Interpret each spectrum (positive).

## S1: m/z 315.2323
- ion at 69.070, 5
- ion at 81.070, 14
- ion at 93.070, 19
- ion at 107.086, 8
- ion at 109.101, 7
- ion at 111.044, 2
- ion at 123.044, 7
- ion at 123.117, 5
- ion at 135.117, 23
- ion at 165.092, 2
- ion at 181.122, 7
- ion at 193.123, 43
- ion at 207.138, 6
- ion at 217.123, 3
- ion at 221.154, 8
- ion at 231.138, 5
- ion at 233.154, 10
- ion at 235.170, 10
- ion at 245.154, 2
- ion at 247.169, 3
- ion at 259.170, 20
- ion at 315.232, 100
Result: Likely formula C21H30O2 ([M+H]+, ion C21H31O2+). (p = 0.94). Observed at 378 s.
Peaks:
  69.070: C5H9+
  81.070: C6H9+
  93.070: C7H9+
  107.086: C8H11+
  109.101: C8H13+
  111.044: C6H7O2+
  123.044: C7H7O2+
  123.117: C9H15+
  135.117: C10H15+
  165.092: C10H13O2+
  181.122: C11H17O2+
  193.123: C12H17O2+
  207.138: C13H19O2+
  217.123: C14H17O2+ (C7H14 lost)
  221.154: C14H21O2+ (C7H10 lost)
  231.138: C15H19O2+ (C6H12 lost)
  233.154: C15H21O2+ (C6H10 lost)
  235.170: C15H23O2+ (C6H8 lost)
  245.154: C16H21O2+ (C5H10 lost)
  247.169: C16H23O2+ (C5H8 lost)
  259.170: C17H23O2+ (C4H8 lost)
  315.232: C21H31O2+ precursor
Possible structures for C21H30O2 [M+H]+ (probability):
  delta9-Tetrahydrocannabinol, CCCCCc1cc(O)c2c(c1)OC(C)(C)C1CCC(C)=CC21: 0.21
  Cannabidiol, C=C(C)C1CCC(C)=CC1c1c(O)cc(CCCCC)cc1O: 0.19
  Isotetrahydrocannabinol, C=C(C)C1CCC2(C)CC1c1c(O)cc(CCCCC)cc1O2: 0.04
  C=C(C)C1CCC=C(C)C1c1c(O)cc(CCCCC)cc1O: 0.04
  CC=CC1CCC(C)=CC1c1c(O)cc(CCCCC)cc1O: 0.04
  something else: 0.48

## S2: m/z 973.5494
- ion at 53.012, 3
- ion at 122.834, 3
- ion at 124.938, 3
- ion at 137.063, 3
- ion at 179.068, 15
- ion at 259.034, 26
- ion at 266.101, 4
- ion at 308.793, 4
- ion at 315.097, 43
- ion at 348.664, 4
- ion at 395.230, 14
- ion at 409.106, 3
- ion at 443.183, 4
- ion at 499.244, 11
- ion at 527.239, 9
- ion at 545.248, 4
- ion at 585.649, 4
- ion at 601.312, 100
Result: No confident match or formula. Observed at 390 s.

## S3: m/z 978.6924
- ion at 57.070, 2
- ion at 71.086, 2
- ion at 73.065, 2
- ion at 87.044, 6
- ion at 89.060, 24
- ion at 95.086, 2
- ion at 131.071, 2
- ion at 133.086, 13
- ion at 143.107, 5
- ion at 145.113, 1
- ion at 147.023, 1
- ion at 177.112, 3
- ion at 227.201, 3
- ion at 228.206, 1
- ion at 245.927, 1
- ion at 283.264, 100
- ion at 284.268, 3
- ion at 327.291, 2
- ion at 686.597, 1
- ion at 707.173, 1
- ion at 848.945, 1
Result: Likely formula C48H96O18 ([M+NH4]+, ion C48H100NO18+). (p = 0.91). Observed at 391 s.
Peaks:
  87.044: C4H7O2+
  89.060: C4H9O2+
  133.086: C6H13O3+
  143.107: C8H15O2+
  283.264: C18H35O2+
Possible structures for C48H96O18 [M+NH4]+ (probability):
  CCCCCCCCCCCCCCCC(=O)OCCOCCOCCOCCOCCOCCOCCOCCOCCOCCOCCOCCOCCOCCOCCOCCO (in silico): 0.22
  something else: 0.78

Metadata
Organism: Homo sapiens
Mass spectrometer: Q Exactive
Run details: time: day 18; method: C18 reverse phase, positive ESI, Q Exactive; material: saliva swab; clinical group: Staphylococcus aureus device infection; extract: methanol-water (4:1); treatment: bacteriophage therapy with antibiotics
Dataset: Bacteriophage
Keywords: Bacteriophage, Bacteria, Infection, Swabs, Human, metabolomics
